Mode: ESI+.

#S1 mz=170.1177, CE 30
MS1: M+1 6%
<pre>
[125.0962, 1000] (C8H13O+)
[97.1013, 916] (C7H13+)
[170.1173, 832] (precursor)
[107.0856, 734] (C8H11+)
[83.0856, 634] (C6H11+)
[135.0806, 420] (C9H11O+)
[124.1122, 378] (C8H14N+)
[142.1228, 375] (C8H16NO+)
[79.0543, 312] (C6H7+)
[55.0546, 295] (C4H7+)
[153.0913, 215] (C9H13O2+)
[67.0544, 204] (C5H7+)
[93.0701, 160] (C7H9+)
[86.0601, 136] (C4H8NO+)
[100.1121, 106] (C6H14N+)
[81.0699, 105] (C6H9+)
[69.0335, 101] (C4H5O+)
[152.1069, 89] (C9H14NO+)
[109.1010, 87] (C8H13+)
[57.0701, 86] (C4H9+)
[100.0755, 68] (C5H10NO+)
[92.0494, 67] (C6H6N+)
</pre>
The ion is C9H16NO2+. Elutes at 815 s.

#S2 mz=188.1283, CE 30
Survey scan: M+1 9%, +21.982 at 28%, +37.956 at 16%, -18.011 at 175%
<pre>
[170.1177, 1000] (C9H16NO2+)
[124.1122, 373] (C8H14N+)
[107.0857, 287] (C8H11+)
[125.0964, 254] (C8H13O+)
[97.1013, 189] (C7H13+)
[153.0912, 160] (C9H13O2+)
[135.0800, 160] (C9H11O+)
[79.0543, 129] (C6H7+)
[142.1233, 127] (C8H16NO+)
[83.0856, 73] (C6H11+)
[65.0057, 71]
[67.0545, 62] (C5H7+)
[55.0547, 39] (C4H7+)
[152.1072, 37] (C9H14NO+)
[82.0650, 33] (C5H8N+)
[81.0699, 28] (C6H9+)
[86.0607, 23]
[170.0825, 21]
[109.1384, 19]
</pre>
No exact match. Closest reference: Azelaic acid, O=C(O)CCCCCCCC(=O)O ([M+H]+ 189.1121), shifted by -0.9840 (+HN -O). That gives C9H17NO3 ([M+H]+). The link is tentative. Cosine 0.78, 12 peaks. Elutes at 812 s.

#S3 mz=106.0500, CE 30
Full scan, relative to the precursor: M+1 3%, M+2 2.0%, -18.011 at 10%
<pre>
[60.0447, 1000] (C2H6NO+)
[88.0393, 174] (C3H6NO2+)
[64.9273, 149]
[51.0248, 32]
[91.9493, 31]
[77.9637, 30]
</pre>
The ion is C3H8NO3+. Elutes at 814 s.

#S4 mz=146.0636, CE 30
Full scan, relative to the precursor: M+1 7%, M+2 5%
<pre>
[55.0547, 1000] (C4H7+)
[61.0109, 947] (C2H5S+)
[146.0636, 865] (precursor)
[101.0422, 571] (C5H9S+)
[82.0652, 484] (C5H8N+)
[87.0266, 419] (C4H7S+)
[98.0601, 409] (C5H8NO+)
[65.0059, 206] (CH5OS+)
[75.0263, 157] (C3H7S+)
[108.9564, 134]
[72.0809, 127] (C4H10N+)
[86.0602, 126] (C4H8NO+)
[129.0368, 119] (C6H9OS+)
[127.0104, 117]
[128.0704, 116]
</pre>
The ion is C6H12NOS+. Class: Sulfoxides. Elutes at 813 s.

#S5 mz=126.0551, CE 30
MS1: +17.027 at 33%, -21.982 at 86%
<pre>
[126.0550, 1000] (precursor)
[108.0446, 140] (C6H6NO+)
[82.0358, 88]
[84.9600, 81]
[70.0651, 67] (C4H8N+)
[55.0184, 59] (C3H3O+)
</pre>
The ion is C6H8NO2+. Elutes at 815 s.
Chance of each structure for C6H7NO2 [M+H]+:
  6-(hydroxymethyl)pyridin-3-ol, OCc1ccc(O)cn1 0.28
  1,4-oxazepin-3-ylmethanol, OCC1=COC=CC=N1 0.05
  not listed 0.67

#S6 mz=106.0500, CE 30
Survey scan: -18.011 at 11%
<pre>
[60.0447, 1000] (C2H6NO+)
[88.0393, 176] (C3H6NO2+)
[64.9276, 104]
[102.9054, 27]
[106.0499, 26] (precursor)
[51.0759, 23]
</pre>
The ion is C3H8NO3+. Elutes at 811 s.

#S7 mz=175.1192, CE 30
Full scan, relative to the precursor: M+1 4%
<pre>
[175.1191, 1000] (precursor)
[60.0559, 529]
[70.0652, 507] (C4H8N+)
[116.0706, 493] (C5H10NO2+ (piece *CCCC(N)C(=O)O))
[130.0974, 182] (C5H12N3O+)
[158.0929, 182] (C6H12N3O2+)
[112.0867, 61] (C5H10N3+)
[72.0809, 32] (C4H10N+)
[157.1079, 30] (C6H13N4O+)
[130.0869, 30]
[151.9397, 22]
[130.0652, 20]
[50.0469, 14]
</pre>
C6H14N4O2, seen as [M+H]+. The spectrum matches Arginine, NC(N)=NCCCC(N)C(=O)O (MSI level 2). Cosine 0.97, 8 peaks. Elutes at 812 s.

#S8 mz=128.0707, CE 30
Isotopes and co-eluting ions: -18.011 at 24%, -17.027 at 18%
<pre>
[128.0708, 1000] (precursor)
[82.0652, 646] (C5H8N+)
[100.0755, 94] (C5H10NO+)
[110.0603, 74] (C6H8NO+)
</pre>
The ion is C6H10NO2+. Elutes at 811 s.

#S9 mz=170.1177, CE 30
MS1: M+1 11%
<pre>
[125.0962, 1000] (C8H13O+)
[97.1013, 989] (C7H13+)
[170.1175, 867] (precursor)
[107.0856, 832] (C8H11+)
[83.0856, 680] (C6H11+)
[135.0806, 429] (C9H11O+)
[124.1122, 409] (C8H14N+)
[142.1230, 385] (C8H16NO+)
[55.0545, 317] (C4H7+)
[79.0542, 297] (C6H7+)
[153.0911, 226] (C9H13O2+)
[67.0543, 202] (C5H7+)
[93.0699, 184] (C7H9+)
[81.0700, 141] (C6H9+)
[86.0600, 103] (C4H8NO+)
[100.1121, 100] (C6H14N+)
[152.1071, 100] (C9H14NO+)
[109.1011, 96] (C8H13+)
[69.0335, 90] (C4H5O+)
[57.0702, 83] (C4H9+)
[100.0755, 71] (C5H10NO+)
[92.0497, 66] (C6H6N+)
</pre>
The ion is C9H16NO2+. Elutes at 811 s.

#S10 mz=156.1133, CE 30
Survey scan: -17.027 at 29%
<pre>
[111.0918, 1000] (C6H11N2+)
[110.0714, 302] (C5H8N3+)
[156.1138, 162] (precursor)
[83.0858, 137] (C6H11+)
[84.0809, 133] (C5H10N+)
[139.0752, 70]
[69.0702, 63] (C5H9+)
[112.0756, 62]
[128.1071, 51]
[110.0960, 33]
[86.0964, 26]
[121.0647, 25]
[55.0545, 22]
[93.0697, 21]
[82.0648, 19]
[139.0860, 17]
[57.0450, 16]
[69.0450, 13]
</pre>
The ion is C7H14N3O+. Elutes at 813 s.

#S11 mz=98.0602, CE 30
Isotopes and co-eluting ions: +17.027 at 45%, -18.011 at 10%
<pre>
[98.0602, 1000] (precursor)
[70.0654, 374] (C4H8N+)
[55.0546, 86] (C4H7+)
[81.0337, 80] (C5H5O+)
[56.9425, 49]
[53.0392, 44] (C4H5+)
</pre>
The ion is C5H8NO+. Possibly formed in the source. Elutes at 812 s.

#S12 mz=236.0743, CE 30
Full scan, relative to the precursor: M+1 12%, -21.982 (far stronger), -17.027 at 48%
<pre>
[219.0478, 1000] (C12H11O2S+)
[141.0009, 288] (C6H5O2S+)
[220.2718, 124]
[97.0466, 68]
[61.0030, 60]
</pre>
The ion is C12H14NO2S+. Elutes at 813 s.

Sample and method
Source: Arabidopsis thaliana
MS platform: Thermo Q Exactive HF hybrid Orbitrap
Method: HILIC amide, positive mode
Material: plant tissue
Project: Arabidopsis Nit1 knockout metabolomics
